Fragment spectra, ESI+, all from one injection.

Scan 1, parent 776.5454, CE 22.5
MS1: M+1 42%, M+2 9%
591.5345; I=100 [C38H71O4+]
184.0731; I=19
635.4994; I=14 [C35H72O7P+]
164.0084; I=10
185.0766; I=6
733.4808; I=6
186.0778; I=6
341.3049; I=5 [C21H41O3+]
120.9660; I=3
95.0857; I=3
ID: Lipid: PS 35:1 (C41H78NO10P, [M+H]+). tR 8.4 min.

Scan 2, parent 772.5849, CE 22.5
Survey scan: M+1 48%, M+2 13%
184.0732; I=100 [C5H15NO4P+]
772.5844; I=6 [C43H83NO8P+ (precursor)]
ID: Ion C43H83NO8P+, likely [M+H]+ of C43H82NO8P; structure open. Likely class: Glycerophospholipids. Confidence 0.96. tR 8.4 min.

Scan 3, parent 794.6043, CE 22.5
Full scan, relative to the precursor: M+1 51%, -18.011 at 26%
184.0732; I=100 [C5H15NO4P+]
653.5403; I=11
611.4987; I=8 [C33H72O7P+]
146.9816; I=7
735.4957; I=6
86.0963; I=4 [C5H12N+]
ID: Ion C46H85NO7P+, likely [M+H]+ of C46H84NO7P; structure open. Likely class: Glycerophospholipids. Confidence 0.92. tR 8.4 min.

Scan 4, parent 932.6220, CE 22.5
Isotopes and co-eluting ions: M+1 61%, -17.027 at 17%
655.5656; I=100 [C43H75O4+]
341.3035; I=4 [C21H41O3+]
629.5506; I=4
ID: Lipid: PI 40:4 (C49H87O13P, [M+NH4]+). tR 8.5 min.

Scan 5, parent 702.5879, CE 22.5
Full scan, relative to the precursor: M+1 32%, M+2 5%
522.5243; I=100 [C34H68NO2+]
540.5346; I=34 [C34H70NO3+]
284.2947; I=16 [C18H38NO+]
266.2844; I=7 [C18H36N+]
302.3055; I=7
256.2628; I=6 [C16H34NO+]
58.0586; I=4
60.0447; I=4
ID: C40H79NO8, seen as [M+H]+: HexCer 34:0;O2. tR 8.3 min.

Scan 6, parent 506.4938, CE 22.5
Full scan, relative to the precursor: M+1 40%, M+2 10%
250.2527; I=100 [C17H32N+]
268.2638; I=14 [C17H34NO+]
506.4924; I=9 [C33H64NO2+ (precursor)]
238.2529; I=8 [C16H32N+]
264.2685; I=7 [C18H34N+]
ID: Composition C33H64NO2+; not identified further. Confidence 1.00. tR 8.3 min.

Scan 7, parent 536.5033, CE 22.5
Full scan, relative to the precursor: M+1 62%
264.2684; I=100 [C18H34N+]
282.2794; I=26 [C18H36NO+]
252.2686; I=23 [C17H34N+]
518.4911; I=21 [C34H64NO2+ loss of H2O]
506.4934; I=9 [C33H64NO2+ loss of CH2O]
478.1157; I=6
306.7412; I=6
511.6844; I=6
251.1974; I=6
75.0097; I=6
67.8954; I=5
ID: Fragments are those of a ceramide. Mass fits Cer 18:1;O2/16:1, C34H65NO3, as [M+H]+. Double-bond positions are not determined. tR 8.4 min.

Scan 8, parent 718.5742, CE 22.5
184.0733; I=100 [C5H15NO4P+]
577.5096; I=24
718.5731; I=6 [C40H81NO7P+ (precursor)]
576.5062; I=4
ID: Ion C40H81NO7P+, likely [M+H]+ of C40H80NO7P; structure open. Confidence 0.97. tR 8.4 min.

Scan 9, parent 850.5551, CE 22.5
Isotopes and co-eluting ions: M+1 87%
665.5489; I=100
184.0733; I=73
422.3279; I=9 [C25H44NO4+]
517.2842; I=8
725.8237; I=8
376.9566; I=8
620.7300; I=8
397.9523; I=8
119.0853; I=8 [C9H11+]
134.0952; I=8
70.0437; I=7
95.0854; I=7 [C7H11+]
66.0527; I=6
66.0391; I=6
ID: phosphatidylserine; PS 41:6; C47H80NO10P; [M+H]+. tR 8.3 min.

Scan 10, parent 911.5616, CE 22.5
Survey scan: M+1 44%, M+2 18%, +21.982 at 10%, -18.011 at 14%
283.0186; I=100 [C6H13NaO9P+]
911.5619; I=27 [C47H85NaO13P+ (precursor)]
651.5322; I=26
629.5515; I=12
341.3041; I=7 [C21H41O3+]
ID: [M+Na]+ of PI 38:3, C47H85O13P. Confidence 0.96. tR 8.5 min.

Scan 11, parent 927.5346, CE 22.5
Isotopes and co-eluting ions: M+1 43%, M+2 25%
298.9926; I=100 [C6H13KO9P+]
927.5342; I=82 [C47H85KO13P+ (precursor)]
667.5030; I=9
127.1013; I=7
300.0997; I=7
169.9029; I=7
303.3341; I=6
201.1310; I=6
132.1384; I=6
176.0488; I=6
69.9892; I=5
ID: [M+K]+ of PI 38:3, C47H85O13P. Another ion of the same compound would help confirm this. Confidence 0.92. tR 8.5 min.

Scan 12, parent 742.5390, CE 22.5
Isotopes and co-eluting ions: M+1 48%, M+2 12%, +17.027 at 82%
601.5189; I=100 [C39H69O4+]
265.2523; I=4
95.0854; I=4
81.0699; I=4
ID: Level 3: PE 36:3 | C41H76NO8P | [M+H]+. tR 8.3 min.

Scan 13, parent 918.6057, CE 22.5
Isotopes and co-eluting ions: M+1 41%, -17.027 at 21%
641.5496; I=100 [C42H73O4+]
156.1002; I=4
107.0865; I=3
524.7762; I=3
65.0574; I=3
ID: phosphatidylinositol; PI 39:4; C48H85O13P; [M+NH4]+. tR 8.5 min.

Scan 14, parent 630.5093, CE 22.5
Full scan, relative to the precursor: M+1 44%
285.2424; I=100 [C17H33O3+]
595.4708; I=13 [C39H63O4+ loss of H2O + NH3]
385.2724; I=13 [C25H37O3+]
95.0856; I=12 [C7H11+]
81.0699; I=10 [C6H9+]
57.0702; I=9 [C4H9+]
71.0857; I=8 [C5H11+]
109.1011; I=5 [C8H13+]
311.2357; I=5 [C22H31O+]
341.3050; I=4 [C21H41O3+]
293.2261; I=4 [C22H29+]
85.1012; I=4
121.1014; I=4
105.0700; I=3
93.0702; I=3
133.1016; I=3
159.1171; I=3
ID: Fragments are those of a diacylglycerol. Mass fits DG 14:0_22:6, C39H64O5, as [M+NH4]+. tR 8.4 min.

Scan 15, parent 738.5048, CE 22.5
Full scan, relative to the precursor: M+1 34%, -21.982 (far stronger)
164.0080; I=100 [C2H8NNaO4P+]
597.4841; I=74 [C37H66NaO4+]
738.5008; I=52 [C39H74NNaO8P+ (precursor)]
184.0729; I=46
695.4666; I=41
186.0777; I=25
575.5023; I=24
185.0778; I=20
120.9662; I=10
384.7567; I=7
538.0591; I=7
534.3927; I=6 [C28H57NO6P+]
543.9033; I=6
656.0184; I=6
300.2116; I=5
62.9857; I=5
ID: Composition C39H74NNaO8P+; not identified further. Confidence 0.95. tR 8.3 min.

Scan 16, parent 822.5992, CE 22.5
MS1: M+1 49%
184.0733; I=100 [C5H15NO4P+]
822.5986; I=7 [C47H85NO8P+ (precursor)]
ID: Tentative composition C47H85NO8P+. tR 8.5 min.

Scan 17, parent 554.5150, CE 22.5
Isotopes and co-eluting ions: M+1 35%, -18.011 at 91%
264.2683; I=100 [C18H34N+]
252.2677; I=26 [C17H34N+]
518.4900; I=24 [C34H64NO2+ loss of 2 H2O]
282.2794; I=14 [C18H36NO+]
536.5037; I=13 [C34H66NO3+ loss of H2O]
506.4940; I=7 [C33H64NO2+ loss of CH4O2]
264.2949; I=5
88.1120; I=5 [C5H14N+]
236.2405; I=4
121.8407; I=3
534.5068; I=3
379.6509; I=3
96.8746; I=3
ID: Ion C34H68NO4+, likely [M+H]+ of C34H67NO4; structure open. Confidence 0.97. tR 8.4 min.

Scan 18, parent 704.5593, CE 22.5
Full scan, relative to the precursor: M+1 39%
184.0733; I=100 [C5H15NO4P+]
563.5031; I=24 [C36H67O4+]
704.5582; I=9 [C39H79NO7P+ (precursor)]
ID: [M+H]+ of PC O-31:1, C39H78NO7P. Confidence 0.99. tR 8.4 min.

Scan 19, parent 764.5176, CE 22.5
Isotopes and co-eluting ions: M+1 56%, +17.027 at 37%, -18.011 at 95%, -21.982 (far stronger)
164.0083; I=100 [C2H8NNaO4P+]
623.5012; I=87
764.5157; I=56 [C41H76NNaO8P+ (precursor)]
579.5310; I=49 [C35H72NaO4+]
184.0736; I=38
721.4808; I=30 [C39H71NaO8P+ loss of C2H5N]
601.5184; I=28
120.9661; I=26
102.1274; I=15 [C6H16N+]
185.0765; I=8
668.1182; I=5
345.2938; I=4
748.6816; I=4
300.9534; I=4
186.0775; I=3
72.0648; I=3
ID: Composition C41H76NNaO8P+; not identified further. Confidence 0.98. tR 8.5 min.

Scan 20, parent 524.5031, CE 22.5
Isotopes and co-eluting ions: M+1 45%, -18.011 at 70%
250.2527; I=100 [C17H32N+]
506.4937; I=16 [C33H64NO2+ loss of H2O]
238.2529; I=11 [C16H32N+]
268.2626; I=11 [C17H34NO+]
264.2677; I=7 [C18H34N+]
488.4819; I=4 [C33H62NO+ loss of 2 H2O]
ID: Ion C33H66NO3+, likely [M+H]+ of C33H65NO3; structure open. Likely class: Sphingolipids. Confidence 0.97. tR 8.3 min.

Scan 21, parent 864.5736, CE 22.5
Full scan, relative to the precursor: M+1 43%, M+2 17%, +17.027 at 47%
679.5656; I=100
341.3055; I=25 [C21H41O3+]
604.5376; I=9
81.0697; I=6 [C6H9+]
95.0855; I=6 [C7H11+]
67.0544; I=4 [C5H7+]
93.0699; I=4
ID: PS 42:6, C48H82NO10P, [M+H]+; phosphatidylserine by its class-specific fragments. Sum composition; the individual chains are not resolved. tR 8.3 min.

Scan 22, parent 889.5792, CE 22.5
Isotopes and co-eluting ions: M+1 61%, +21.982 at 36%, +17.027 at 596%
629.5502; I=100 [C41H73O4+]
341.3046; I=11 [C21H41O3+]
95.0856; I=5 [C7H11+]
184.0737; I=5
81.0699; I=5 [C6H9+]
69.9506; I=4
109.1013; I=4
345.2784; I=3
71.0857; I=3
267.2690; I=3
ID: Ion C47H86O13P+, likely [M+H]+ of C47H85O13P; structure open. Confidence 0.91. tR 8.3 min.

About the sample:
Organism: Homo sapiens
Instrument: Thermo Q Exactive Orbitrap
Run details: strain: HepG2; time: 24 h; treatment: desaturase inhibitor; material: HepG2 cells; method: Reversed phase; Acquity CSH C18 (100 x 2.1mm, 1.7um); variable: SDC_i
Study: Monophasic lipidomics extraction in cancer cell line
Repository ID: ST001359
